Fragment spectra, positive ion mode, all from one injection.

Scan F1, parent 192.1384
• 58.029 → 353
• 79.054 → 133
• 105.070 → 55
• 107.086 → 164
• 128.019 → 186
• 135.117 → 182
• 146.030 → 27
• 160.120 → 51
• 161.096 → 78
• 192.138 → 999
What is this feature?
Ion C12H18NO+, likely [M+H]+ of C12H17NO; structure open. Class: Benzene and substituted derivatives. Elutes at 1019 s.
Fragment ions: 58.029 = C2H4NO+ (loss of C10H14); 79.054 = C6H7+ (loss of C6H11NO); 105.070 = C8H9+ (loss of C4H9NO); 107.086 = C8H11+ (loss of C4H7NO); 135.117 = C10H15+ (loss of C2H3NO); 161.096 = C11H13O+ (loss of CH5N); 192.138 = precursor
Candidates for C12H17NO [M+H]+, with the chance of each: 3,4-diethyl-N-methylbenzamide, CCc1ccc(C(=O)NC)cc1CC 0.08; 3,5-diethyl-N-methylbenzamide, CCc1cc(CC)cc(C(=O)NC)c1 0.06; not listed 0.86

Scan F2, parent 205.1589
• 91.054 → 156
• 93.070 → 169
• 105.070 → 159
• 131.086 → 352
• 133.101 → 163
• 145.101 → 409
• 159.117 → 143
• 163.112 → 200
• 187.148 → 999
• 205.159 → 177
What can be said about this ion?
Composition C14H21O+; not identified further. Elutes at 1019 s.
Fragment ions: 91.054 = C7H7+ (loss of C7H14O); 93.070 = C7H9+ (loss of C7H12O); 105.070 = C8H9+ (loss of C6H12O); 131.086 = C10H11+ (loss of C4H10O); 133.101 = C10H13+ (loss of C4H8O); 145.101 = C11H13+ (loss of C3H8O); 159.117 = C12H15+ (loss of C2H6O); 163.112 = C11H15O+ (loss of C3H6); 187.148 = C14H19+ (loss of H2O); 205.159 = precursor
Candidates for C14H22O2 [M+H-H2O]+, with the chance of each: 1-[3-(2-hydroxy-2-methylpropyl)phenyl]-2-methylpropan-2-ol, CC(C)(O)Cc1cccc(CC(C)(C)O)c1 0.06; 1-[4-(2-hydroxy-2-methylpropyl)phenyl]-2-methylpropan-2-ol, CC(C)(O)Cc1ccc(CC(C)(C)O)cc1 0.04; 1-[4-(1-hydroxy-2-methylpropyl)phenyl]-2-methylpropan-1-ol, CC(C)C(O)c1ccc(C(O)C(C)C)cc1 0.03; not listed 0.87

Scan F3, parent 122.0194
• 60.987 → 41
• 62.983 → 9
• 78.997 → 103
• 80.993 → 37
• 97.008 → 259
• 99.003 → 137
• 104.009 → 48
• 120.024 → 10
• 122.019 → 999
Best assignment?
Unassigned. Elutes at 220 s.

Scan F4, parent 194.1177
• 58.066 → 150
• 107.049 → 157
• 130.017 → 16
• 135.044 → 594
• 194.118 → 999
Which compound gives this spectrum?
Ion C11H16NO2+, likely [M]+ of C11H16NO2; structure open. Elutes at 394 s.
Fragment ions: 58.066 = C3H8N+ (loss of C8H8O2); 107.049 = C7H7O+ (loss of C4H9NO); 135.044 = C8H7O2+ (loss of C3H9N); 194.118 = precursor
Candidates for C11H16NO2 [M]+, with the chance of each: (4-carboxyphenyl)methyl-trimethylazanium, C[N+](C)(C)Cc1ccc(C(=O)O)cc1 0.52; (3-carboxyphenyl)methyl-trimethylazanium, C[N+](C)(C)Cc1cccc(C(=O)O)c1 0.06; not listed 0.42

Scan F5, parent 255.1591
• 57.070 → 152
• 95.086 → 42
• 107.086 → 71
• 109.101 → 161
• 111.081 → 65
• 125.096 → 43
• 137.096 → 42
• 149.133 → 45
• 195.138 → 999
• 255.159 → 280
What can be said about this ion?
Ion C14H23O4+, likely [M+H]+ of C14H22O4; structure open. Elutes at 1020 s.
Fragment ions: 57.070 = C4H9+ (loss of C10H14O4); 95.086 = C7H11+ (loss of C7H12O4); 107.086 = C8H11+ (loss of C6H12O4); 109.101 = C8H13+ (loss of C6H10O4); 111.081 = C7H11O+ (loss of C7H12O3); 125.096 = C8H13O+ (loss of C6H10O3); 137.096 = C9H13O+ (loss of C5H10O3); 149.133 = C11H17+ (loss of C3H6O4); 195.138 = C12H19O2+ (loss of C2H4O2); 255.159 = precursor

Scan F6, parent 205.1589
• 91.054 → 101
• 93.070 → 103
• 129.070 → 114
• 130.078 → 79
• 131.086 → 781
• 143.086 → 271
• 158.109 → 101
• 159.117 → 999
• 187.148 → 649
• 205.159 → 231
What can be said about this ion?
Composition C14H21O+; not identified further. Elutes at 987 s.
Fragment ions: 91.054 = C7H7+ (loss of C7H14O); 93.070 = C7H9+ (loss of C7H12O); 131.086 = C10H11+ (loss of C4H10O); 143.086 = C11H11+ (loss of C3H10O); 158.109 = C12H14+•; 159.117 = C12H15+ (loss of C2H6O); 187.148 = C14H19+ (loss of H2O); 205.159 = precursor

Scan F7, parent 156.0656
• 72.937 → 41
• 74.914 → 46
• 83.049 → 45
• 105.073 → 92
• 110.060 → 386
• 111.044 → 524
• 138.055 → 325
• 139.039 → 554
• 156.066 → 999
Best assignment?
Composition C7H10NO3+; not identified further. Elutes at 921 s.
Fragment ions: 83.049 = C5H7O+ (loss of C2H3NO2); 110.060 = C6H8NO+ (loss of CH2O2); 111.044 = C6H7O2+ (loss of CH3NO); 138.055 = C7H8NO2+ (loss of H2O); 139.039 = C7H7O3+ (loss of NH3); 156.066 = precursor

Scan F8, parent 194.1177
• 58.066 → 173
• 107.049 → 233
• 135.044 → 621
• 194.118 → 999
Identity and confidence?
Ion C11H16NO2+, likely [M]+ of C11H16NO2; structure open. Elutes at 253 s.
Fragment ions: 58.066 = C3H8N+ (loss of C8H8O2); 107.049 = C7H7O+ (loss of C4H9NO); 135.044 = C8H7O2+ (loss of C3H9N); 194.118 = precursor
Candidates for C11H16NO2 [M]+, with the chance of each: (4-carboxyphenyl)methyl-trimethylazanium, C[N+](C)(C)Cc1ccc(C(=O)O)cc1 0.52; (3-carboxyphenyl)methyl-trimethylazanium, C[N+](C)(C)Cc1cccc(C(=O)O)c1 0.06; not listed 0.42

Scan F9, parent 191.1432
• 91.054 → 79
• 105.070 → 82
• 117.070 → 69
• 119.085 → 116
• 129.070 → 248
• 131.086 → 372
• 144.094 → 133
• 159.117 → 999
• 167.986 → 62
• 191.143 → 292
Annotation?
Composition C13H19O+; not identified further. Class: Benzene and substituted derivatives. Elutes at 1021 s.
Fragment ions: 91.054 = C7H7+ (loss of C6H12O); 105.070 = C8H9+ (loss of C5H10O); 117.070 = C9H9+ (loss of C4H10O); 119.085 = C9H11+ (loss of C4H8O); 129.070 = C10H9+ (loss of C3H10O); 131.086 = C10H11+ (loss of C3H8O); 144.094 = C11H12+•; 159.117 = C12H15+ (loss of CH4O); 191.143 = precursor

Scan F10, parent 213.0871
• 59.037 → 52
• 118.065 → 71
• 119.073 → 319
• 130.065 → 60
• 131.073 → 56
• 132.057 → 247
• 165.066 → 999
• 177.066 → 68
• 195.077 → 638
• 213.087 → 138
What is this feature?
Level 2: C9H12N2O4 | [M+H]+ | NC(CO)C(O)c1ccc([N+](=O)[O-])cc1. Class: Benzenoids > Benzene and substituted derivatives. Elutes at 274 s.
Fragment ions: 118.065 = C8H8N+ (loss of CH5NO4); 119.073 = C8H9N+•; 165.066 = C8H9N2O2+ (loss of CH4O2); 177.066 = C9H9N2O2+ (loss of 2 H2O); 195.077 = C9H11N2O3+ (loss of H2O); 213.087 = precursor

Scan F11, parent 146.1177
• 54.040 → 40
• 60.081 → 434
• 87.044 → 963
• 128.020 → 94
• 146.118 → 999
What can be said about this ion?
Composition C7H16NO2+; not identified further. Elutes at 83 s.
Fragment ions: 60.081 = C3H10N+ (loss of C4H6O2); 87.044 = C4H7O2+ (loss of C3H9N); 146.118 = precursor

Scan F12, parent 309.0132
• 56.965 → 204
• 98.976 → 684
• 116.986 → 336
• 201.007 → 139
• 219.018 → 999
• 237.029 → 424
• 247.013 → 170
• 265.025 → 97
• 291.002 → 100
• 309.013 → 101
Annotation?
No annotation. Elutes at 87 s.

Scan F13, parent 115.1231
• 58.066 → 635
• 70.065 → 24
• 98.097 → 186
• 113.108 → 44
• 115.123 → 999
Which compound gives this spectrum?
Composition C6H15N2+; not identified further. Elutes at 69 s.
Fragment ions: 58.066 = C3H8N+ (loss of C3H7N); 98.097 = C6H12N+ (loss of NH3); 115.123 = precursor

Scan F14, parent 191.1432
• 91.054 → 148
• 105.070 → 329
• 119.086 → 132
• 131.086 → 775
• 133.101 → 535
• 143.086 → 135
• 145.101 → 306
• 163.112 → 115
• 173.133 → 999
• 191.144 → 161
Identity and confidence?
Composition C13H19O+; not identified further. Elutes at 994 s.
Fragment ions: 91.054 = C7H7+ (loss of C6H12O); 105.070 = C8H9+ (loss of C5H10O); 119.086 = C9H11+ (loss of C4H8O); 131.086 = C10H11+ (loss of C3H8O); 133.101 = C10H13+ (loss of C3H6O); 143.086 = C11H11+ (loss of C2H8O); 145.101 = C11H13+ (loss of C2H6O); 163.112 = C11H15O+ (loss of C2H4); 173.133 = C13H17+ (loss of H2O); 191.144 = precursor

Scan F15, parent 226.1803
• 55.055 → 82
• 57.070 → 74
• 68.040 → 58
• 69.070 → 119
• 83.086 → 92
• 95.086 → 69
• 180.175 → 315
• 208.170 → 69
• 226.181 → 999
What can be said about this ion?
Composition C13H24NO2+; not identified further. Elutes at 977 s.
Fragment ions: 55.055 = C4H7+ (loss of C9H17NO2); 57.070 = C4H9+ (loss of C9H15NO2); 69.070 = C5H9+ (loss of C8H15NO2); 83.086 = C6H11+ (loss of C7H13NO2); 95.086 = C7H11+ (loss of C6H13NO2); 180.175 = C12H22N+ (loss of CH2O2); 208.170 = C13H22NO+ (loss of H2O); 226.181 = precursor

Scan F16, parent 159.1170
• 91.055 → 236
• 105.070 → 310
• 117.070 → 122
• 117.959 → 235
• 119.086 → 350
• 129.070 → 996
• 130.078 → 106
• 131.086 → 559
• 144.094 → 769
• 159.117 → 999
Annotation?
Composition C12H15+; not identified further. Elutes at 1027 s.
Fragment ions: 91.055 = C7H7+ (loss of C5H8); 105.070 = C8H9+ (loss of C4H6); 117.070 = C9H9+ (loss of C3H6); 119.086 = C9H11+ (loss of C3H4); 129.070 = C10H9+ (loss of C2H6); 130.078 = C10H10+•; 131.086 = C10H11+ (loss of C2H4); 144.094 = C11H12+•; 159.117 = precursor

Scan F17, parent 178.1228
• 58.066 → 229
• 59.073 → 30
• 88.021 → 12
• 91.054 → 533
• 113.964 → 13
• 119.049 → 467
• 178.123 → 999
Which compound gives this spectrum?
Composition C11H16NO+; not identified further. Elutes at 150 s.
Fragment ions: 58.066 = C3H8N+ (loss of C8H8O); 91.054 = C7H7+ (loss of C4H9NO); 119.049 = C8H7O+ (loss of C3H9N); 178.123 = precursor
Candidates for C11H16NO [M]+, with the chance of each: (3-formylphenyl)methyl-trimethylazanium, C[N+](C)(C)Cc1cccc(C=O)c1 0.34; (2-formylphenyl)methyl-trimethylazanium, C[N+](C)(C)Cc1ccccc1C=O 0.27; trimethyl(phenacyl)azanium, C[N+](C)(C)CC(=O)c1ccccc1 0.16; (4-formylphenyl)methyl-trimethylazanium, C[N+](C)(C)Cc1ccc(C=O)cc1 0.04; not listed 0.19

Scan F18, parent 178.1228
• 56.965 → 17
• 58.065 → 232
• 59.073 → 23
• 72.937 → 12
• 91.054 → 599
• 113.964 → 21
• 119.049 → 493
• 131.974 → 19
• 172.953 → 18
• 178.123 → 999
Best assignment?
Composition C11H16NO+; not identified further. Elutes at 99 s.
Fragment ions: 58.065 = C3H8N+ (loss of C8H8O); 91.054 = C7H7+ (loss of C4H9NO); 119.049 = C8H7O+ (loss of C3H9N); 178.123 = precursor
Candidates for C11H16NO [M]+, with the chance of each: (3-formylphenyl)methyl-trimethylazanium, C[N+](C)(C)Cc1cccc(C=O)c1 0.34; (2-formylphenyl)methyl-trimethylazanium, C[N+](C)(C)Cc1ccccc1C=O 0.27; trimethyl(phenacyl)azanium, C[N+](C)(C)CC(=O)c1ccccc1 0.16; (4-formylphenyl)methyl-trimethylazanium, C[N+](C)(C)Cc1ccc(C=O)cc1 0.04; not listed 0.19

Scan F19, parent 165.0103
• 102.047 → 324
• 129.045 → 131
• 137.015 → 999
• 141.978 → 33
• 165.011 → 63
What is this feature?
Composition C9H6ClO+; not identified further. Elutes at 404 s.
Fragment ions: 102.047 = C8H6+•; 137.015 = C8H6Cl+ (loss of CO); 165.011 = precursor

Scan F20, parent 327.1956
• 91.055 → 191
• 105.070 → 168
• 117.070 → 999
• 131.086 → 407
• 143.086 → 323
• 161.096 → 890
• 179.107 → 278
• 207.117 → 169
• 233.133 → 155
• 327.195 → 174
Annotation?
Composition C21H27O3+; not identified further. Class: Benzene and substituted derivatives. Elutes at 1014 s.
Fragment ions: 91.055 = C7H7+; 105.070 = C8H9+; 117.070 = C9H9+; 131.086 = C10H11+ (loss of C11H16O3); 143.086 = C11H11+ (loss of C10H16O3); 161.096 = C11H13O+ (loss of C10H14O2); 179.107 = C11H15O2+ (loss of C10H12O); 207.117 = C16H15+ (loss of C5H12O3); 233.133 = C18H17+ (loss of C3H10O3); 327.195 = precursor

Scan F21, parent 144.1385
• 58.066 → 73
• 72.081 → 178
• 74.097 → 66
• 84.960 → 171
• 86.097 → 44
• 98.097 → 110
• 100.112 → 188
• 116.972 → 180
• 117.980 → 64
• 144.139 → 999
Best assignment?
Composition C8H18NO+; not identified further. Elutes at 30 s.
Fragment ions: 58.066 = C3H8N+ (loss of C5H10O); 72.081 = C4H10N+ (loss of C4H8O); 74.097 = C4H12N+ (loss of C4H6O); 86.097 = C5H12N+ (loss of C3H6O); 98.097 = C6H12N+ (loss of C2H6O); 100.112 = C6H14N+ (loss of C2H4O); 144.139 = precursor

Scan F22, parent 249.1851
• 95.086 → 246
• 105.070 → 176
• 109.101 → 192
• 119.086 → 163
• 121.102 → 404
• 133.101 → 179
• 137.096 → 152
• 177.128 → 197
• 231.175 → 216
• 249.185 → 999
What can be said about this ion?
Composition C16H25O2+; not identified further. Elutes at 1007 s.
Fragment ions: 95.086 = C7H11+ (loss of C9H14O2); 105.070 = C8H9+ (loss of C8H16O2); 109.101 = C8H13+ (loss of C8H12O2); 119.086 = C9H11+ (loss of C7H14O2); 121.102 = C9H13+ (loss of C7H12O2); 133.101 = C10H13+ (loss of C6H12O2); 137.096 = C9H13O+ (loss of C7H12O); 177.128 = C12H17O+ (loss of C4H8O); 231.175 = C16H23O+ (loss of H2O); 249.185 = precursor

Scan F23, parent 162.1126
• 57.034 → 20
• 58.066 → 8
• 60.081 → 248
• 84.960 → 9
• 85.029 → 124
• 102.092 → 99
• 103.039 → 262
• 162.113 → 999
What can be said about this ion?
Composition C7H16NO3+; not identified further. Class: Organonitrogen compounds. Elutes at 78 s.
Fragment ions: 57.034 = C3H5O+ (loss of C4H11NO2); 60.081 = C3H10N+ (loss of C4H6O3); 85.029 = C4H5O2+ (loss of C3H11NO); 102.092 = C5H12NO+ (loss of C2H4O2); 103.039 = C4H7O3+ (loss of C3H9N); 162.113 = precursor

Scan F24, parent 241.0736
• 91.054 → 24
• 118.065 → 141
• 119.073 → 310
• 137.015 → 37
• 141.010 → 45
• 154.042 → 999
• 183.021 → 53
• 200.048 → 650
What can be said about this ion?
Composition C11H14ClN2O2+; not identified further. Class: Carboxylic acids and derivatives. Elutes at 406 s.
Fragment ions: 118.065 = C8H8N+ (loss of C3H6ClNO2); 119.073 = C8H9N+•; 141.010 = C7H6ClO+ (loss of C4H8N2O); 154.042 = C8H9ClN+ (loss of C3H5NO2); 183.021 = C9H8ClO2+ (loss of C2H6N2); 200.048 = C9H11ClNO2+ (loss of C2H3N)

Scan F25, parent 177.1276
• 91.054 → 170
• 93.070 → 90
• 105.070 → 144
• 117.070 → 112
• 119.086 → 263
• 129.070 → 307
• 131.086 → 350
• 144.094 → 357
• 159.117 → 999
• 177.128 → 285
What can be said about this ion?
Ion C12H17O+, likely [M+H]+ of C12H16O; structure open. Elutes at 1027 s.
Fragment ions: 91.054 = C7H7+ (loss of C5H10O); 93.070 = C7H9+ (loss of C5H8O); 105.070 = C8H9+ (loss of C4H8O); 117.070 = C9H9+ (loss of C3H8O); 119.086 = C9H11+ (loss of C3H6O); 129.070 = C10H9+ (loss of C2H8O); 131.086 = C10H11+ (loss of C2H6O); 144.094 = C11H12+•; 159.117 = C12H15+ (loss of H2O); 177.128 = precursor

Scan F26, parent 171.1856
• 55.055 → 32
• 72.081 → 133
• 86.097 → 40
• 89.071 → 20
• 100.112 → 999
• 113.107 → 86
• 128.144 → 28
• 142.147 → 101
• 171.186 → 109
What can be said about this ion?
Composition C10H23N2+; not identified further. Elutes at 32 s.
Fragment ions: 72.081 = C4H10N+ (loss of C6H13N); 86.097 = C5H12N+ (loss of C5H11N); 100.112 = C6H14N+ (loss of C4H9N); 113.107 = C6H13N2+ (loss of C4H10); 171.186 = precursor

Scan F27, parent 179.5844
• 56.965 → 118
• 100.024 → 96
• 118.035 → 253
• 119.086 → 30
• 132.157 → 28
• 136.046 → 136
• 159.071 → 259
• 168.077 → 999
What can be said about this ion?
Not annotated. Elutes at 931 s.

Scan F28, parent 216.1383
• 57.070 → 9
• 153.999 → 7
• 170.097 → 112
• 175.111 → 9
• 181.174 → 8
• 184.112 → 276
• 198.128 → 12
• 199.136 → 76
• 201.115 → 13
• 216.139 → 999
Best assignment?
Ion C14H18NO+, likely [M+H]+ of C14H17NO; structure open. Class: Quinolines and derivatives. Elutes at 1004 s.
Fragment ions: 170.097 = C12H12N+ (loss of C2H6O); 184.112 = C13H14N+ (loss of CH4O); 198.128 = C14H16N+ (loss of H2O); 199.136 = C14H17N+•; 216.139 = precursor

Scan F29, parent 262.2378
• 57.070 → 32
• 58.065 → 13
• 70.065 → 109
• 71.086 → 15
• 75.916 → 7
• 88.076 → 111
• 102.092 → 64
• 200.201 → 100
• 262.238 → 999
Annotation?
Composition C14H32NO3+; not identified further. Class: Organonitrogen compounds. Elutes at 896 s.
Fragment ions: 57.070 = C4H9+; 58.065 = C3H8N+; 70.065 = C4H8N+ (loss of C10H24O3); 71.086 = C5H11+ (loss of C9H21NO3); 88.076 = C4H10NO+ (loss of C10H22O2); 102.092 = C5H12NO+ (loss of C9H20O2); 200.201 = C12H26NO+ (loss of C2H6O2); 262.238 = precursor

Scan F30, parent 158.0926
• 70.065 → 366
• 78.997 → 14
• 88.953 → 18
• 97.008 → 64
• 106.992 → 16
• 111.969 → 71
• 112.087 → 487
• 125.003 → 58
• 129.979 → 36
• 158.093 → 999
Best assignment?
Ion C6H12N3O2+, likely [M+H]+ of C6H11N3O2; structure open. Class: Carboxylic acids and derivatives. Elutes at 152 s.
Fragment ions: 70.065 = C4H8N+ (loss of C2H4N2O2); 112.087 = C5H10N3+ (loss of CH2O2); 158.093 = precursor
Candidates for C6H11N3O2 [M+H]+, with the chance of each: 2-amino-5-(cyanoamino)pentanoic acid, N#CNCCCC(N)C(=O)O 0.20; NC1=NCCCC(C(=O)O)N1 0.20; 2-amino-2-(propyliminomethylimino)acetic acid, CCCN=CN=C(N)C(=O)O 0.04; not listed 0.56

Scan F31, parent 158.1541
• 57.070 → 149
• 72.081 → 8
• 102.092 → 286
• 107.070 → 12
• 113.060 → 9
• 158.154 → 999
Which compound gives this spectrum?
Ion C9H20NO+, likely [M+H]+ of C9H19NO; structure open. Elutes at 1028 s.
Fragment ions: 57.070 = C4H9+ (loss of C5H11NO); 102.092 = C5H12NO+ (loss of C4H8); 158.154 = precursor
Candidates for C9H19NO [M+H]+, with the chance of each: N,N-dibutylformamide, CCCCN(C=O)CCCC 0.40; N-tert-butyl-2,2-dimethylpropanamide, CC(C)(C)NC(=O)C(C)(C)C 0.06; not listed 0.54

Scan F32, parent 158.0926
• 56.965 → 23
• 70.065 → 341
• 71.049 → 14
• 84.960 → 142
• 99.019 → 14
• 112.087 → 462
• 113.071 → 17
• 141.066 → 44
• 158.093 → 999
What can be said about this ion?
Ion C6H12N3O2+, likely [M+H]+ of C6H11N3O2; structure open. Class: Carboxylic acids and derivatives. Elutes at 96 s.
Fragment ions: 70.065 = C4H8N+ (loss of C2H4N2O2); 112.087 = C5H10N3+ (loss of CH2O2); 141.066 = C6H9N2O2+ (loss of NH3); 158.093 = precursor
Candidates for C6H11N3O2 [M+H]+, with the chance of each: 2-amino-5-(cyanoamino)pentanoic acid, N#CNCCCC(N)C(=O)O 0.15; NC1=NCCCC(C(=O)O)N1 0.15; 2-amino-2-(propyliminomethylimino)acetic acid, CCCN=CN=C(N)C(=O)O 0.04; not listed 0.66

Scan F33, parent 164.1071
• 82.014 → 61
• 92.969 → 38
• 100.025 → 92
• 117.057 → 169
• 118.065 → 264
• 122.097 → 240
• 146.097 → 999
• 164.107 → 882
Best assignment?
Ion C10H14NO+, likely [M+H]+ of C10H13NO; structure open. Elutes at 1020 s.
Fragment ions: 117.057 = C8H7N+•; 118.065 = C8H8N+ (loss of C2H6O); 122.097 = C8H12N+ (loss of C2H2O); 146.097 = C10H12N+ (loss of H2O); 164.107 = precursor

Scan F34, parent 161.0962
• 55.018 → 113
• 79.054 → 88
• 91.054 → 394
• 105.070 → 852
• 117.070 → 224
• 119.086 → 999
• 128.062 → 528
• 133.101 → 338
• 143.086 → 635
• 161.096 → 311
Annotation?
Composition C11H13O+; not identified further. Elutes at 1009 s.
Fragment ions: 55.018 = C3H3O+ (loss of C8H10); 79.054 = C6H7+ (loss of C5H6O); 91.054 = C7H7+ (loss of C4H6O); 105.070 = C8H9+ (loss of C3H4O); 117.070 = C9H9+ (loss of C2H4O); 119.086 = C9H11+ (loss of C2H2O); 128.062 = C10H8+•; 133.101 = C10H13+ (loss of CO); 143.086 = C11H11+ (loss of H2O); 161.096 = precursor

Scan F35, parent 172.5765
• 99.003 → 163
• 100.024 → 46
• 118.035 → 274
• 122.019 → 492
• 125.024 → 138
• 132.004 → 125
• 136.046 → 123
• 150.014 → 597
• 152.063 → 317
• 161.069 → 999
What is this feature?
No confident match or formula. Elutes at 786 s.

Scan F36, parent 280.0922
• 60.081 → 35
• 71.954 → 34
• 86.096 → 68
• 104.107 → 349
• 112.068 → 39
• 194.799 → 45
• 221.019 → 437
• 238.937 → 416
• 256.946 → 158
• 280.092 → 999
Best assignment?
Best structure, with high confidence: Glycero-3-phosphocholine, C[N+](C)(C)CCOP(=O)([O-])OCC(O)CO (C8H20NO6P, [M+Na]+). Class: Glycerophospholipids. Elutes at 82 s.
Fragment ions: 60.081 = C3H10N+ protonated trimethylamine; 86.096 = C5H12N+ (loss of C3H8NaO6P); 104.107 = C5H14NO+ choline; 221.019 = C5H11NaO6P+ (loss of C3H9N); 280.092 = precursor
Candidates for C8H20NO6P [M+Na]+, with the chance of each: Glycero-3-phosphocholine, C[N+](C)(C)CCOP(=O)([O-])OCC(O)CO 0.92; not listed 0.08

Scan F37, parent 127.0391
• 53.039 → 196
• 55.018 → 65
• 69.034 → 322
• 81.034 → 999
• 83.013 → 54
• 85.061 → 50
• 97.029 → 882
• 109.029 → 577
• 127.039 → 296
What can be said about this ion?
Composition C6H7O3+; not identified further. Elutes at 89 s.
Fragment ions: 53.039 = C4H5+ (loss of C2H2O3); 55.018 = C3H3O+ (loss of C3H4O2); 69.034 = C4H5O+ (loss of C2H2O2); 81.034 = C5H5O+ (loss of CH2O2); 83.013 = C4H3O2+ (loss of C2H4O); 97.029 = C5H5O2+ (loss of CH2O); 109.029 = C6H5O2+ (loss of H2O); 127.039 = precursor

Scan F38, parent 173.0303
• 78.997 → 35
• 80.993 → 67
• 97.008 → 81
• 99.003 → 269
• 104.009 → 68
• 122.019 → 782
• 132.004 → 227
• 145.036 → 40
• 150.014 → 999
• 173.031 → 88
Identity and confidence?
Unassigned. Elutes at 960 s.

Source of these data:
Source: Camellia sinensis
Instrument: Thermo Q-Exactive Focus
Material: dark tea leaves
Project: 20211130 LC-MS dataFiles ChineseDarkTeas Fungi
